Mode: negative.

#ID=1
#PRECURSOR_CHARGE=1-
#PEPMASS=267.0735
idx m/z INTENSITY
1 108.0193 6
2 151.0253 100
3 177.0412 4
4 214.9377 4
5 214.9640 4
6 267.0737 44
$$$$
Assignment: The ion is C10H11N4O5-. Confidence 1.00. Retention 4.8 min. Energy setting: 40.
Annotated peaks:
  267.0737 C10H11N4O5- precursor
  177.0412 C7H5N4O2-
  151.0253 C5H3N4O2-
  108.0193 C4H2N3O-

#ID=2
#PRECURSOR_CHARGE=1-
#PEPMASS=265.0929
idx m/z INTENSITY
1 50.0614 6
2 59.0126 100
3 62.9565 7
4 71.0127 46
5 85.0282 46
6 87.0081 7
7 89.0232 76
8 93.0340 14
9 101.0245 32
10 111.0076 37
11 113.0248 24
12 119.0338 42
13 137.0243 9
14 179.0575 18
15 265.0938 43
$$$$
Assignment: Likely formula C10H18O8 ([M-H]-, ion C10H17O8-). Likely class: Organooxygen compounds. Confidence 0.95. Retention 4.8 min. Energy setting: 40.
Annotated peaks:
  265.0938 C10H17O8- precursor
  137.0243 C7H5O3-
  119.0338 C4H7O4-
  111.0076 C5H3O3-
  101.0245 C4H5O3-
  93.0340 C6H5O-
  89.0232 C3H5O3-
  87.0081 C3H3O3-
  85.0282 C4H5O2-
  71.0127 C3H3O2-
  59.0126 C2H3O2-
Chance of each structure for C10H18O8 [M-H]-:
  CC(C)(OC1OC(CO)C(O)C(O)C1O)C(=O)O, p=0.12
  none of these, p=0.88

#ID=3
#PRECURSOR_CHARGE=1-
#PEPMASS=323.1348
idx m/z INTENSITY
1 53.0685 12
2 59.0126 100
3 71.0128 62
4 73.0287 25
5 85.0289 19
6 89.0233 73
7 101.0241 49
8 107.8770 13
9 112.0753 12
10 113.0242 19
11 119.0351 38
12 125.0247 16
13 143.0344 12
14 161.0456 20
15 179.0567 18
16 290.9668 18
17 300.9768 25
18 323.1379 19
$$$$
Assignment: The ion is C13H23O9-. Confidence 1.00. Retention 4.8 min. Energy setting: 40.
Annotated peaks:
  143.0344 C6H7O4-
  113.0242 C5H5O3-
  101.0241 C4H5O3-
  89.0233 C3H5O3-
  85.0289 C4H5O2-
  73.0287 C3H5O2-
  71.0128 C3H3O2-
  59.0126 C2H3O2-

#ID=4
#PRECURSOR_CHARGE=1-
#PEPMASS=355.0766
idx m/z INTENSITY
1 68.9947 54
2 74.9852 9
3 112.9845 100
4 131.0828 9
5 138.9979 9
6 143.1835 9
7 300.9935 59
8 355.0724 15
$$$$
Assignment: The ion is C12H14F3N2O7-. Another ion of the same compound would help confirm this. Confidence 0.97. Retention 4.9 min. Energy setting: 40.
Annotated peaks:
  355.0724 C12H14F3N2O7- precursor
  112.9845 C2F3O2-
  68.9947 CF3-

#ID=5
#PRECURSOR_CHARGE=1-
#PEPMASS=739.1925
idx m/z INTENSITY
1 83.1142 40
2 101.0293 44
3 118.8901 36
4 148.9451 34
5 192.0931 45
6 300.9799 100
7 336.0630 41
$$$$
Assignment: The ion is C27H38F3O20-. Another ion of the same compound would help confirm this. Confidence 0.93. Retention 4.9 min. Energy setting: 40.
Annotated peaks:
  300.9799 C8H4F3O9-
  192.0931 C15H12-•

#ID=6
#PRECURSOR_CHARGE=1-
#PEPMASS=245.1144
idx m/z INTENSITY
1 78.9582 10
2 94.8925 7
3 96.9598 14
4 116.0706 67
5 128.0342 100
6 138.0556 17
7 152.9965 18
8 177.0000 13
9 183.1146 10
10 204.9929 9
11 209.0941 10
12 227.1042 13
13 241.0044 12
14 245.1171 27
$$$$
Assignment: The ion is C10H17N2O5-. Confidence 1.00. Retention 5.0 min. Energy setting: 40.
Annotated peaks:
  138.0556 C7H8NO2-
  128.0342 C5H6NO3-
  116.0706 C5H10NO2-

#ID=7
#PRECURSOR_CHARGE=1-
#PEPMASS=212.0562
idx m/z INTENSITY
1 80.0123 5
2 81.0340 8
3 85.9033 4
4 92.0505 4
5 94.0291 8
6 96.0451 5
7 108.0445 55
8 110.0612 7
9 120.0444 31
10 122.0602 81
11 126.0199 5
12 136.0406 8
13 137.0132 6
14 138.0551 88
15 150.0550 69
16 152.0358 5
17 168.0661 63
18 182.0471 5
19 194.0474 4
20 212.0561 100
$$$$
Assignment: The ion is C9H10NO5-. Confidence 1.00. Retention 5.0 min. Energy setting: 40.
Annotated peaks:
  212.0561 C9H10NO5- precursor
  168.0661 C8H10NO3-
  150.0550 C8H8NO2-
  138.0551 C7H8NO2-
  122.0602 C7H8NO-
  120.0444 C7H6NO-
  110.0612 C6H8NO-
  108.0445 C6H6NO-
  96.0451 C5H6NO-
  94.0291 C5H4NO-
  92.0505 C6H6N-
  81.0340 C5H5O-

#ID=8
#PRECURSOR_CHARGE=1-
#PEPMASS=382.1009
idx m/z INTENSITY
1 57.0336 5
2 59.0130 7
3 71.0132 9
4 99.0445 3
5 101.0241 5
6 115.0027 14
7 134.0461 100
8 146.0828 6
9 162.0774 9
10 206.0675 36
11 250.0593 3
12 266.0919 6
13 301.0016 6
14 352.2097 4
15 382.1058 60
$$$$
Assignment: Level 2: S-N6-succinyladenosine | C14H17N5O8 | [M-H]- | O=C(O)CC(Nc1ncnc2c1ncn2C1OC(CO)C(O)C1O)C(=O)O. Retention 5.0 min. Energy setting: 40.
Annotated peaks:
  206.0675 C8H8N5O2-
  162.0774 C7H8N5-
  134.0461 C5H4N5- deprotonated adenine
  115.0027 C4H3O4- (piece *C(CC(=O)O)C(=O)O)
  71.0132 C3H3O2-

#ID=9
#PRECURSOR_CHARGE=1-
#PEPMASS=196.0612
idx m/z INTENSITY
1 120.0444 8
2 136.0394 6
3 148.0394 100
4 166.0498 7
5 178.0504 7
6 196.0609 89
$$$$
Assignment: Likely formula C9H11NO4 ([M-H]-, ion C9H10NO4-). Confidence 0.84. Retention 5.0 min. Energy setting: 40.
Annotated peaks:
  196.0609 C9H10NO4- precursor
  178.0504 C9H8NO3-
  166.0498 C8H8NO3-
  148.0394 C8H6NO2-
  136.0394 C7H6NO2-
  120.0444 C7H6NO-

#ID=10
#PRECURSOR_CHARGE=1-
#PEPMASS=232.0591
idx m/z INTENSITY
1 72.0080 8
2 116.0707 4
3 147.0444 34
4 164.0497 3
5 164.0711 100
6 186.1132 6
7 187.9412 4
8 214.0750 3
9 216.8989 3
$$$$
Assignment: Best structure, with high confidence: Phenylalanine, NC(Cc1ccccc1)C(=O)O (C9H11NO2, [M-H+HCOONa]-). Another ion of the same compound would help confirm this. Confidence 0.90. Retention 5.1 min. Energy setting: 40.
Annotated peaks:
  164.0711 C9H10NO2-
  147.0444 C9H7O2- (piece *C(Cc1ccccc1)C(=O)O)
  72.0080 C2H2NO2-

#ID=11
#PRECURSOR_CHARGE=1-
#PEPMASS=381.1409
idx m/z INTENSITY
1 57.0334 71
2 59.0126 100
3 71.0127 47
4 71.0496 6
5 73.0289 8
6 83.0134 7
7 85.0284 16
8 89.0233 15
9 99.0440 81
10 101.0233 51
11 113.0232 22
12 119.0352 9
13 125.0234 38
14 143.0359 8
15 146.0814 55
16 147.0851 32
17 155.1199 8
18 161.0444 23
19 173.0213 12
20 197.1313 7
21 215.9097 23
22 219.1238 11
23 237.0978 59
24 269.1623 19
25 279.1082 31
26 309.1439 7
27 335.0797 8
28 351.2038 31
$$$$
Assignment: Likely formula C15H26O11 ([M-H]-, ion C15H25O11-). Confidence 0.94. Retention 5.1 min. Energy setting: 40.
Annotated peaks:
  161.0444 C6H9O5-
  125.0234 C6H5O3-
  113.0232 C5H5O3-
  101.0233 C4H5O3-
  99.0440 C5H7O2-
  89.0233 C3H5O3-
  85.0284 C4H5O2-
  83.0134 C4H3O2-
  73.0289 C3H5O2-
  71.0496 C4H7O-
  71.0127 C3H3O2-
  59.0126 C2H3O2-
  57.0334 C3H5O-

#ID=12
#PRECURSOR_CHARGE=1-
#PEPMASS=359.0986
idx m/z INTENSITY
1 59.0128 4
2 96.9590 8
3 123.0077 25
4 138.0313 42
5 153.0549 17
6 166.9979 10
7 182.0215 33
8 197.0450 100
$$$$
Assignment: The ion is C15H19O10-. Likely class: Tannins. Confidence 1.00. Retention 5.1 min. Energy setting: 40.
Annotated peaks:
  197.0450 C9H9O5-
  182.0215 C8H6O5-•
  153.0549 C8H9O3-
  138.0313 C7H6O3-•

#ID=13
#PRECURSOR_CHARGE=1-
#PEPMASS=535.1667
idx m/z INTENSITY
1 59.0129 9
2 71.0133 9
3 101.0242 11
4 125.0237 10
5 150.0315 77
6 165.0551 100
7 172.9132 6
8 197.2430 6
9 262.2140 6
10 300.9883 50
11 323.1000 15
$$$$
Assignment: The ion is C22H31O15-. Confidence 1.00. Retention 5.1 min. Energy setting: 40.
Annotated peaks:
  165.0551 C9H9O3-
  150.0315 C8H6O3-•
  125.0237 C6H5O3-
  101.0242 C4H5O3-
  71.0133 C3H3O2-
  59.0129 C2H3O2-

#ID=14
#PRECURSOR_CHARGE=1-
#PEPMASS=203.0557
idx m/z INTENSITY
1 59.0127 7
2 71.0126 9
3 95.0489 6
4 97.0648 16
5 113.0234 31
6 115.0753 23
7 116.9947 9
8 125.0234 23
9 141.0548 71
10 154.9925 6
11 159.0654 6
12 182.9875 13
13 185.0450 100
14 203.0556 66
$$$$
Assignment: The ion is C8H11O6-. Confidence 1.00. Retention 5.1 min. Energy setting: 40.
Annotated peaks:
  203.0556 C8H11O6- precursor
  185.0450 C8H9O5-
  159.0654 C7H11O4-
  141.0548 C7H9O3-
  125.0234 C6H5O3-
  115.0753 C6H11O2-
  113.0234 C5H5O3-
  97.0648 C6H9O-
  95.0489 C6H7O-
  71.0126 C3H3O2-
  59.0127 C2H3O2-

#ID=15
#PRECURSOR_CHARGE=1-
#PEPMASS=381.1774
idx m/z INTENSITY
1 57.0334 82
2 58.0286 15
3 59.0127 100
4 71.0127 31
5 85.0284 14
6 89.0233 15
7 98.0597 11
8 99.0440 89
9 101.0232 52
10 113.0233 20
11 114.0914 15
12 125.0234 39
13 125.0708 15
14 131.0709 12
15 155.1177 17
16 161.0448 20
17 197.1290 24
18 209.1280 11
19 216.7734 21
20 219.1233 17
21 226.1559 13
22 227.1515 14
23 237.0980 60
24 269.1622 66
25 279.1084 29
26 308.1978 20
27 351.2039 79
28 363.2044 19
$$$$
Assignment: The ion is C16H29O10-. Confidence 0.91. Retention 5.1 min. Energy setting: 40.
Annotated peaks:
  161.0448 C6H9O5-
  131.0709 C6H11O3-
  125.0234 C6H5O3-
  113.0233 C5H5O3-
  101.0232 C4H5O3-
  99.0440 C5H7O2-
  89.0233 C3H5O3-
  85.0284 C4H5O2-
  71.0127 C3H3O2-
  59.0127 C2H3O2-
  57.0334 C3H5O-

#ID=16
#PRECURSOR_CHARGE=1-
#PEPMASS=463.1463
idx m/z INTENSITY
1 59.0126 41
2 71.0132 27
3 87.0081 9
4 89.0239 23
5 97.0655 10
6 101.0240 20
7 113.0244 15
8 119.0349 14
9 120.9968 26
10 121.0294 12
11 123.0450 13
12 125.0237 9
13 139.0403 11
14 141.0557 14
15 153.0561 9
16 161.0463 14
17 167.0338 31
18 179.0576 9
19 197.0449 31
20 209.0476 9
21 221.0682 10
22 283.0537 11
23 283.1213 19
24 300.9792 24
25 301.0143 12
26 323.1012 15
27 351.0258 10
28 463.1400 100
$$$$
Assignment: The ion is C19H27O13-. Confidence 0.97. Retention 5.2 min. Energy setting: 40.
Annotated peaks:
  463.1400 C19H27O13- precursor
  197.0449 C9H9O5-
  167.0338 C8H7O4-
  125.0237 C6H5O3-
  123.0450 C7H7O2-
  121.0294 C7H5O2-
  119.0349 C4H7O4-
  113.0244 C5H5O3-
  101.0240 C4H5O3-
  97.0655 C6H9O-
  89.0239 C3H5O3-
  87.0081 C3H3O3-
  71.0132 C3H3O2-
  59.0126 C2H3O2-

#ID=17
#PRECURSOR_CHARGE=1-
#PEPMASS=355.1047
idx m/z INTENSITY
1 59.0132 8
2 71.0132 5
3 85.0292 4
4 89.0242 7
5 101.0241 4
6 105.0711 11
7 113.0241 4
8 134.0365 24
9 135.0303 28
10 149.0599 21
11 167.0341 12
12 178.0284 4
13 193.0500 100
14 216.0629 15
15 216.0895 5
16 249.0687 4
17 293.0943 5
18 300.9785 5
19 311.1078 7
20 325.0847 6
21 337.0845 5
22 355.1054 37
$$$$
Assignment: Tentative: 3-[4-methoxy-2-[(2S,3R,4S,5S,6R)-3,4,5-trihydroxy-6-(hydroxymethyl)oxan-2-yl]oxyphenyl]prop-2-enoic acid (C16H20O9, [M-H]-), COc1ccc(C=CC(=O)O)c(OC2OC(CO)C(O)C(O)C2O)c1, or a close isomer. Retention 5.2 min. Energy setting: 40.
Annotated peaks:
  193.0500 C10H9O4-
  149.0599 C9H9O2-
  134.0365 C8H6O2-•
  113.0241 C5H5O3-
  101.0241 C4H5O3-
  89.0242 C3H5O3-
  71.0132 C3H3O2-
  59.0132 C2H3O2-

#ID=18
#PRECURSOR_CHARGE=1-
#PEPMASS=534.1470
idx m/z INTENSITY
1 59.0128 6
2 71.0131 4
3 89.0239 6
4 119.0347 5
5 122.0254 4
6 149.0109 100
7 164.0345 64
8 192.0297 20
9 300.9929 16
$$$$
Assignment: The ion is C21H28NO15-. Likely class: Benzoxazines. Confidence 1.00. Retention 5.2 min. Energy setting: 40.
Annotated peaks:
  192.0297 C9H6NO4-
  164.0345 C8H6NO3-
  119.0347 C4H7O4-
  89.0239 C3H5O3-
  59.0128 C2H3O2-

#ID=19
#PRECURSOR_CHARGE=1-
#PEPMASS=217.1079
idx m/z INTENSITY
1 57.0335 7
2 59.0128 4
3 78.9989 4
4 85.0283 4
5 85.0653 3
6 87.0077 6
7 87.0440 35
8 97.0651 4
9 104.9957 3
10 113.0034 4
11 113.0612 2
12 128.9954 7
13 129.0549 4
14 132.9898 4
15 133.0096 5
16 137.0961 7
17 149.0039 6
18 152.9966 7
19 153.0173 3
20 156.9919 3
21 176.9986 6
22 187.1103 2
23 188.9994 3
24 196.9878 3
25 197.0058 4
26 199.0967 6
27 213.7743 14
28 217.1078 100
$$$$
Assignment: Likely formula C10H18O5 ([M-H]-, ion C10H17O5-). Confidence 0.94. Retention 5.2 min. Energy setting: 40.
Annotated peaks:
  217.1078 C10H17O5- precursor
  199.0967 C10H15O4-
  137.0961 C9H13O-
  129.0549 C6H9O3-
  97.0651 C6H9O-
  87.0440 C4H7O2-
  87.0077 C3H3O3-
  85.0653 C5H9O-
  85.0283 C4H5O2-
  59.0128 C2H3O2-
  57.0335 C3H5O-

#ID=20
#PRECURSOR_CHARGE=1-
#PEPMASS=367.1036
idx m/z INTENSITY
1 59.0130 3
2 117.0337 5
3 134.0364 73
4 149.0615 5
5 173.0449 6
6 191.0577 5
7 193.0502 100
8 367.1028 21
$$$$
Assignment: Level 2: 3-O-Feruloylquinic acid | C17H20O9 | [M-H]- | COc1cc(C=CC(=O)OC2CC(O)(C(=O)O)CC(O)C2O)ccc1O. Retention 5.2 min. Energy setting: 40.
Annotated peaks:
  367.1028 C17H19O9- precursor
  193.0502 C10H9O4- (piece *OC(=O)C=Cc1ccc(O)c(OC)c1)
  173.0449 C7H9O5- (piece *C1CC(O)(C(=O)O)CC(O)C1O)
  134.0364 C8H6O2-•
  117.0337 C8H5O-

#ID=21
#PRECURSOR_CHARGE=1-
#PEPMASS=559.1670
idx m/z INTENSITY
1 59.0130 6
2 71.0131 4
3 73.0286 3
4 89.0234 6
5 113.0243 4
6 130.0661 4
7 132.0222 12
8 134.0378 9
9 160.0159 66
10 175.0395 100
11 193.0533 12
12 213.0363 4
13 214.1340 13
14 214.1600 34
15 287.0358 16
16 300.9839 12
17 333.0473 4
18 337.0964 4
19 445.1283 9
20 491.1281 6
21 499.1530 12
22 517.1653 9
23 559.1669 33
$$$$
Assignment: Likely formula C24H32O15 ([M-H]-, ion C24H31O15-). Likely class: Cinnamic acids and derivatives. Confidence 0.97. Retention 5.3 min. Energy setting: 40.
Annotated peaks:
  559.1669 C24H31O15- precursor
  214.1340 C15H18O-•
  175.0395 C10H7O3-
  113.0243 C5H5O3-
  89.0234 C3H5O3-
  59.0130 C2H3O2-

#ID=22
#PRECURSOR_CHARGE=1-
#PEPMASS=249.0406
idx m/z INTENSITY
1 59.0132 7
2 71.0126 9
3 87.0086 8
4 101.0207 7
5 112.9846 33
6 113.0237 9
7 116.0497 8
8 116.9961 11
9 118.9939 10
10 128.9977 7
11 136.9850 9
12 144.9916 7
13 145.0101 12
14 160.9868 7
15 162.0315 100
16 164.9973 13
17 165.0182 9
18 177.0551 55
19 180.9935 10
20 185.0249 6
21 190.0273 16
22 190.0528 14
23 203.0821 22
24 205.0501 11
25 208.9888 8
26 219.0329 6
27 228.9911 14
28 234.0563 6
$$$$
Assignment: The ion is C12H9O6-. Confidence 0.99. Retention 5.3 min. Energy setting: 40.
Annotated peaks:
  205.0501 C11H9O4-
  177.0551 C10H9O3-
  165.0182 C8H5O4-
  162.0315 C9H6O3-•
  113.0237 C5H5O3-
  87.0086 C3H3O3-
  71.0126 C3H3O2-
  59.0132 C2H3O2-

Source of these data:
Species: Triticum aestivum
MS platform: Thermo Q Exactive HF-X Orbitrap
This injection: extract: 80% methanol; method: negative polarity, C18; strain: Zhengmai 7698; material: grain; cultivar: ZM7698; sample source: wheat grains
Title: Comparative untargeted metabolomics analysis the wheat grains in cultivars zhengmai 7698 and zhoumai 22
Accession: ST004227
